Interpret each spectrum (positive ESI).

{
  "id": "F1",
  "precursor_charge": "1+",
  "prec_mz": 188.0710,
  "msms": [[69.0343,180,"C4H5O+ loss of C7H5NO"],[81.0343,1000,"C5H5O+ loss of C6H5NO"],[83.0498,242,"C5H7O+ loss of C6H3NO"],[86.0972,190],[94.0657,155],[95.0498,227,"C6H7O+ loss of C5H3NO"],[100.0764,159],[111.0445,146,"C6H7O2+ loss of C5H3N"],[125.0601,140],[128.0711,306],[142.0862,161],[143.0707,142],[146.0606,411,"C9H8NO+ loss of C2H2O"],[160.0759,312,"C10H10NO+ loss of CO"],[161.0698,174],[170.0817,376],[171.0677,168],[188.0710,834,"precursor"]]
}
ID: The ion is C11H10NO2+. Observed at 3.9 min.

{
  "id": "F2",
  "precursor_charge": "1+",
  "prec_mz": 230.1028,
  "msms": [[55.0550,60,"C4H7+ loss of C6H9NO5"],[70.0658,43,"C4H8N+ loss of C6H8O5"],[72.0816,1000,"C4H10N+ loss of C6H6O5"],[81.0341,52,"C5H5O+ loss of C5H11NO4"],[86.0609,81,"C4H8NO+ loss of C6H8O4"],[86.0974,79,"C5H12N+ loss of C5H4O5"],[97.0289,38],[98.0608,168,"C5H8NO+ loss of C5H8O4"],[132.1024,42,"C6H14NO2+ loss of C4H2O3"],[166.0870,66,"C9H12NO2+ loss of CH2O2 + H2O"],[182.0820,22],[185.0717,74],[194.0823,77,"C10H12NO3+ loss of 2 H2O"],[212.0932,71,"C10H14NO4+ loss of H2O"],[212.1276,55],[213.0658,104],[216.0532,55],[230.1048,98,"precursor"]]
}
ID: The ion is C10H16NO5+. Observed at 3.7 min.

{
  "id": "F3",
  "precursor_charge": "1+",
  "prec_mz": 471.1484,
  "msms": [[145.0266,33,"C7H6NaO2+"],[185.0422,24,"C6H10NaO5+"],[308.0874,13],[309.0953,361,"C13H18NaO7+ loss of C6H10O5"],[310.0986,57],[471.1487,1000,"precursor"]]
}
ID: Likely formula C19H28O12 ([M+Na]+, ion C19H28NaO12+). Likely class: Organooxygen compounds. Observed at 3.8 min.

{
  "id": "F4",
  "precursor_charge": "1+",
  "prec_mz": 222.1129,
  "msms": [[58.0661,348,"C3H8N+ loss of C9H8O3"],[72.0452,377,"C3H6NO+ loss of C9H10O2"],[81.0342,109,"C5H5O+ loss of C7H11NO2"],[91.0550,242,"C7H7+ loss of C5H9NO3"],[108.0451,191,"C6H6NO+ loss of C6H10O2"],[118.0414,94,"C8H6O+•"],[119.0498,396,"C8H7O+ loss of C4H9NO2"],[135.0446,196,"C8H7O2+ loss of C4H9NO"],[149.0237,170,"C8H5O3+ loss of C4H11N"],[151.1234,174],[163.0394,132,"C9H7O3+ loss of C3H9N"],[178.1232,257,"C11H16NO+ loss of CO2"],[181.0978,78],[181.9665,77],[199.9767,89],[205.0988,212],[206.0445,82],[222.1131,1000,"precursor"]]
}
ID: The ion is C12H16NO3+. Observed at 3.8 min.

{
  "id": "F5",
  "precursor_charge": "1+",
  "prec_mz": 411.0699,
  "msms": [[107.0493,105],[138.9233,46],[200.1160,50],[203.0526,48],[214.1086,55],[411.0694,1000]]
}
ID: No confident match or formula. Observed at 3.7 min.

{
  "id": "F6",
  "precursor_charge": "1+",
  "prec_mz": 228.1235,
  "msms": [[55.0552,434,"C4H7+ loss of C7H11NO4"],[69.0342,320,"C4H5O+ loss of C7H13NO3"],[81.0342,338,"C5H5O+ loss of C6H13NO3"],[83.0863,745,"C6H11+ loss of C5H7NO4"],[96.0451,330,"C5H6NO+ loss of C6H12O3"],[101.0606,545,"C5H9O2+ loss of C6H9NO2"],[111.0446,332,"C6H7O2+ loss of C5H11NO2"],[129.0553,347,"C6H9O3+ loss of C5H9NO"],[138.0918,462,"C8H12NO+ loss of C3H6O3"],[139.0756,733,"C8H11O2+ loss of C3H7NO2"],[140.0709,343,"C7H10NO2+ loss of C4H8O2"],[147.0652,380,"C6H11O4+ loss of C5H7N"],[151.0867,450],[156.1022,360,"C8H14NO2+ loss of C3H4O2"],[182.1178,378,"C10H16NO2+ loss of CH2O2"],[210.0774,351],[210.1136,482,"C11H16NO3+ loss of H2O"],[228.1238,1000,"precursor"]]
}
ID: The ion is C11H18NO4+. Observed at 3.8 min.

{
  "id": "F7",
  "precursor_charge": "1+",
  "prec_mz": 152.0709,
  "msms": [[79.0550,255,"C6H7+ loss of C2H3NO2"],[93.0706,160,"C7H9+ loss of CHNO2"],[96.0815,152,"C6H10N+ loss of C2O2"],[97.0655,446,"C6H9O+ loss of C2HNO"],[107.0499,271,"C7H7O+ loss of CH3NO"],[107.0609,222],[107.0862,193],[108.0451,646,"C6H6NO+ loss of C2H4O"],[110.0608,131,"C6H8NO+ loss of C2H2O"],[111.0447,161,"C6H7O2+ loss of C2H3N"],[124.0764,214,"C7H10NO+ loss of CO"],[125.0602,919,"C7H9O2+ loss of HCN"],[125.0713,689],[126.0554,262,"C6H8NO2+ loss of C2H2"],[134.0605,231,"C8H8NO+ loss of H2O"],[135.0557,246],[135.0921,363],[152.0710,1000,"precursor"]]
}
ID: The ion is C8H10NO2+. Observed at 3.7 min.

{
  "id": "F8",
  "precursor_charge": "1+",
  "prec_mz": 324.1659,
  "msms": [[61.0292,85,"C2H5O2+"],[69.0343,120,"C4H5O+"],[81.0341,69,"C5H5O+"],[85.0292,1000,"C4H5O2+"],[85.0655,27],[87.0449,34],[91.0396,70,"C3H7O3+"],[97.0292,200,"C5H5O2+"],[99.0447,84,"C5H7O2+"],[109.0289,93,"C6H5O2+"],[127.0395,314,"C6H7O3+ loss of C7H19NO5"],[131.0494,26],[145.0500,445,"C6H9O4+ loss of C7H17NO4"],[145.0839,25],[149.0240,56,"C8H5O3+ loss of C5H21NO5"],[163.0605,95,"C6H11O5+ loss of C7H15NO3"],[172.0974,31],[307.1662,22]]
}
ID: Likely formula C13H22O8 ([M+NH4]+, ion C13H26NO8+). Observed at 3.8 min.

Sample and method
Species: Cyrtopodium glutiniferum
Instrument: Q Exactive Plus
Preparation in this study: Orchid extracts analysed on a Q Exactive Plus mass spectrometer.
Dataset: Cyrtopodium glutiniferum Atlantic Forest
